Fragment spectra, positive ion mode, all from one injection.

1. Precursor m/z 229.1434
229.1429 5 C12H21O4+ (precursor)
215.1276 6 C11H19O4+ (loss of CH2)
211.1327 31 C12H19O3+ (loss of H2O)
197.1171 6 C11H17O3+ (loss of CH4O)
183.1379 9 C11H19O2+ (loss of CH2O2)
179.1066 100 C11H15O2+ (loss of CH6O2)
161.0960 8 C11H13O+ (loss of CH8O3)
151.1117 43 C10H15O+ (loss of C2H6O3)
133.1011 27 C10H13+ (loss of C2H8O4)
109.1011 6 C8H13+
Assignment: Likely formula C12H20O4 ([M+H]+, ion C12H21O4+). (p = 0.98). Retention time: 6.9 min.

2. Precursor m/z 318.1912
283.1538 18 C15H23O5+ (loss of H2O + NH3)
269.1382 11 C14H21O5+ (loss of CH7NO)
251.1278 100 C14H19O4+ (loss of CH9NO2)
237.1121 17 C13H17O4+ (loss of C2H11NO2)
219.1016 20 C13H15O3+ (loss of C2H13NO3)
209.1172 20 C12H17O3+
202.0777 19
195.1015 8
191.1067 19 C12H15O2+
177.0910 12
Assignment: Likely formula C15H24O6 ([M+NH4]+, ion C15H28NO6+). (p = 0.98). Retention time: 6.9 min.

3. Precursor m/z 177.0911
177.0911 100 C11H13O2+ (precursor)
159.1168 6
159.0805 7 C11H11O+ (loss of H2O)
149.0962 30 C10H13O+ (loss of CO)
135.0804 8 C9H11O+ (loss of C2H2O)
133.0648 10 C9H9O+ (loss of C2H4O)
131.0856 12 C10H11+ (loss of CH2O2)
121.1012 8 C9H13+ (loss of C2O2)
121.0648 6 C8H9O+ (loss of C3H4O)
117.0698 6 C9H9+ (loss of C2H4O2)
Assignment: Composition C11H13O2+; not identified further. May be an in-source fragment. (p = 1.00). Retention time: 6.9 min.

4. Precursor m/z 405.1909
405.1893 100 C22H29O7+ (precursor)
387.1807 16 C22H27O6+ (loss of H2O)
387.1446 12
373.1633 12
373.1285 12
345.1691 12 C20H25O5+ (loss of C2H4O2)
345.1314 13
327.1591 14 C20H23O4+ (loss of C2H6O3)
327.1228 10 C19H19O5+ (loss of C3H10O2)
202.0777 55
Assignment: Likely formula C22H28O7 ([M+H]+, ion C22H29O7+). (p = 0.92). Retention time: 6.7 min.

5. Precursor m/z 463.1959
463.1947 100 C24H31O9+ (precursor)
445.1855 7 C24H29O8+ (loss of H2O)
445.1490 4
431.1710 8 C23H27O8+ (loss of CH4O)
431.1333 5
403.1755 4 C22H27O7+ (loss of C2H4O2)
385.1645 7 C22H25O6+ (loss of C2H6O3)
357.1338 4 C20H21O6+
203.0839 6
202.0777 36
Assignment: Likely formula C24H30O9 ([M+H]+, ion C24H31O9+). (p = 0.83). Retention time: 6.7 min.

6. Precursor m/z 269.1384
269.1380 30 C14H21O5+ (precursor)
237.1120 61 C13H17O4+ (loss of CH4O)
209.1172 18 C12H17O3+ (loss of C2H4O2)
202.0777 9
195.1015 100 C11H15O3+ (loss of C3H6O2)
177.0910 11 C11H13O2+ (loss of C3H8O3)
167.1066 19 C10H15O2+
149.0961 14 C10H13O+
121.1011 6 C9H13+
107.0855 6 C8H11+
Assignment: Likely formula C14H20O5 ([M+H]+, ion C14H21O5+). (p = 0.97). Retention time: 6.8 min.

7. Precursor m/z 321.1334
321.1319 100 C17H21O6+ (precursor)
303.1588 13
289.1069 48 C16H17O5+ (loss of CH4O)
275.1638 9
261.1485 12
261.1120 13 C15H17O4+ (loss of C2H4O2)
217.0494 43 C12H9O4+
215.1067 9 C14H15O2+
202.0777 36
201.0909 11 C13H13O2+
Assignment: Composition C17H21O6+; not identified further. (p = 1.00). Retention time: 7.0 min.

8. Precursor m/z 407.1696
407.1683 100 C21H27O8+ (precursor)
389.1595 8 C21H25O7+ (loss of H2O)
375.1440 10 C20H23O7+ (loss of CH4O)
357.1328 6 C20H21O6+ (loss of CH6O2)
347.1476 6
329.1378 8 C19H21O5+ (loss of C2H6O3)
301.1429 6 C18H21O4+
287.1276 6 C17H19O4+
203.0838 5
202.0777 27
Assignment: Composition C21H27O8+; not identified further. (p = 0.97). Retention time: 6.7 min.

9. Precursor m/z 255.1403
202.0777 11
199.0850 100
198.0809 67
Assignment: No confident match or formula. Retention time: 7.0 min.

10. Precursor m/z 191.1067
191.1067 100 C12H15O2+ (precursor)
173.0961 13 C12H13O+ (loss of H2O)
163.1117 20 C11H15O+ (loss of CO)
163.0754 11 C10H11O2+ (loss of C2H4)
159.0805 8 C11H11O+ (loss of CH4O)
149.0959 8 C10H13O+ (loss of C2H2O)
145.1012 15 C11H13+ (loss of CH2O2)
135.1168 5 C10H15+ (loss of C2O2)
135.0805 6 C9H11O+ (loss of C3H4O)
131.0855 20 C10H11+ (loss of C2H4O2)
Assignment: Composition C12H15O2+; not identified further. (p = 1.00). Retention time: 6.9 min.

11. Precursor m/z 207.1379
207.1379 100 C13H19O2+ (precursor)
202.0777 22
189.1275 27 C13H17O+ (loss of H2O)
149.0962 15 C10H13O+ (loss of C3H6O)
147.1169 21 C11H15+ (loss of C2H4O2)
147.0805 17 C10H11O+ (loss of C3H8O)
123.1168 22 C9H15+ (loss of C4H4O2)
111.0804 17 C7H11O+ (loss of C6H8O)
109.0648 15 C7H9O+ (loss of C6H10O)
85.0284 20 C4H5O2+
Assignment: Composition C13H19O2+; not identified further. (p = 1.00). Retention time: 7.0 min.

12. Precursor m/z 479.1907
479.1897 100 C24H31O10+ (precursor)
461.1797 6 C24H29O9+ (loss of H2O)
447.1674 7
429.1545 4 C23H25O8+ (loss of CH6O2)
419.1704 5 C22H27O8+ (loss of C2H4O2)
401.1595 6 C22H25O7+ (loss of C2H6O3)
383.1493 4 C22H23O6+ (loss of C2H8O4)
373.1274 4 C20H21O7+
203.0844 7
202.0777 36
Assignment: Ion formula probably C24H31O10+. (p = 0.53). Retention time: 6.7 min.

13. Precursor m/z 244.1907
226.1801 100 C13H24NO2+ (loss of H2O)
203.0841 7
202.0777 35
198.1853 4 C12H24NO+ (loss of CH2O2)
181.1585 6 C12H21O+ (loss of CH5NO2)
180.1746 15 C12H22N+ (loss of CH2O2 + H2O)
163.1480 10 C12H19+ (loss of CH7NO3)
95.0855 4 C7H11+
83.0854 4 C6H11+
81.0699 4 C6H9+
Assignment: Likely formula C13H25NO3 ([M+H]+, ion C13H26NO3+). Class: Fatty Acyls. (p = 0.95). Retention time: 6.9 min.
Possible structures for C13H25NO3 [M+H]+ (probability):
13-amino-13-oxotridecanoic acid, NC(=O)CCCCCCCCCCCC(=O)O (in silico) 0.21
something else 0.79

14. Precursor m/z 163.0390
163.0390 100 C9H7O3+ (precursor)
145.1012 3
145.0284 15 C9H5O2+ (loss of H2O)
135.0804 8
135.0441 22 C8H7O2+ (loss of CO)
121.1012 4
117.0334 5 C8H5O+ (loss of CH2O2)
107.0855 5
107.0491 3 C7H7O+ (loss of C2O2)
105.0334 20 C7H5O+ (loss of C2H2O2)
Assignment: Composition C9H7O3+; not identified further. (p = 0.99). Retention time: 6.8 min.

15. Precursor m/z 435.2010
435.1996 100 C23H31O8+ (precursor)
417.1914 15 C23H29O7+ (loss of H2O)
403.1757 10 C22H27O7+ (loss of CH4O)
403.1385 17
385.1650 9 C22H25O6+ (loss of CH6O2)
375.1434 11 C20H23O7+ (loss of C3H8O)
357.1694 9 C21H25O5+ (loss of C2H6O3)
357.1317 8
203.0859 8
202.0777 50
Assignment: Composition C23H31O8+; not identified further. (p = 0.97). Retention time: 6.9 min.

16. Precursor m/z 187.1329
173.1172 19 C9H17O3+ (loss of CH2)
155.1066 6 C9H15O2+ (loss of CH4O)
137.0961 8 C9H13O+ (loss of CH6O2)
127.1117 8 C8H15O+ (loss of C2H4O2)
109.1011 100 C8H13+ (loss of C2H6O3)
95.0854 3
67.0541 5 C5H7+
Assignment: Composition C10H19O3+; not identified further. (p = 1.00). Retention time: 6.8 min.

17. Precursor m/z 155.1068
155.1066 41 C9H15O2+ (precursor)
137.0961 12 C9H13O+ (loss of H2O)
113.9636 3
113.0960 4 C7H13O+ (loss of C2H2O)
109.1012 100 C8H13+ (loss of CH2O2)
97.0648 4
95.0855 7 C7H11+ (loss of C2H4O2)
67.0542 13 C5H7+ (loss of C4H8O2)
43.0178 7 C2H3O+
Assignment: Likely formula C9H14O2 ([M+H]+, ion C9H15O2+). (p = 0.90). Retention time: 6.8 min.

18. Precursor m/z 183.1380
183.1380 100 C11H19O2+ (precursor)
165.1274 28 C11H17O+ (loss of H2O)
147.1169 33 C11H15+ (loss of 2 H2O)
123.0805 60 C8H11O+ (loss of C3H8O)
111.0805 29 C7H11O+ (loss of C4H8O)
109.0648 29 C7H9O+ (loss of C4H10O)
107.0855 37 C8H11+ (loss of C3H8O2)
95.0855 37 C7H11+ (loss of C4H8O2)
81.0699 31 C6H9+
57.0335 35 C3H5O+
Assignment: Likely formula C11H18O2 ([M+H]+, ion C11H19O2+). (p = 0.73). Retention time: 6.8 min.

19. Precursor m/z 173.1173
173.1178 15 C9H17O3+ (precursor)
150.0141 18
145.1011 26
145.0649 9
131.0856 20
130.1590 22
117.0700 9
109.1012 100 C8H13+ (loss of CH2O2 + H2O)
95.0855 8 C7H11+ (loss of C2H6O3)
57.0699 10 C4H9+
Assignment: Composition C9H17O3+; not identified further. This ion alone may not settle the call. (p = 0.97). Retention time: 6.8 min.

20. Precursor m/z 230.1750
230.1751 4 C12H24NO3+ (precursor)
202.0777 4
198.1489 100 C11H20NO2+ (loss of CH4O)
170.1540 6 C10H20NO+ (loss of C2H4O2)
163.1119 5 C11H15O+ (loss of CH9NO2)
153.1274 18 C10H17O+ (loss of C2H7NO2)
152.1434 8 C10H18N+ (loss of C2H6O3)
135.1169 20 C10H15+ (loss of C2H9NO3)
97.0648 4
69.0699 5 C5H9+
Assignment: Likely formula C12H23NO3 ([M+H]+, ion C12H24NO3+). Class: Fatty Acyls. (p = 0.99). Retention time: 6.9 min.

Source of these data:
Listed for the study as a whole: Synechococcus, environmental samples
MS platform: Orbitrap Exploris 480
Preparation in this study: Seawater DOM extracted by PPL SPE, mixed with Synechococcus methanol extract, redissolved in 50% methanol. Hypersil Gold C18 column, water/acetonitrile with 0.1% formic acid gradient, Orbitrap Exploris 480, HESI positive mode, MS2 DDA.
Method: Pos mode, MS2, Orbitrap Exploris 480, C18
Material: DOM extract with medium algal extract (15 ug)
Title: DOM Interlab Ring Trial LCMS - Lab 26
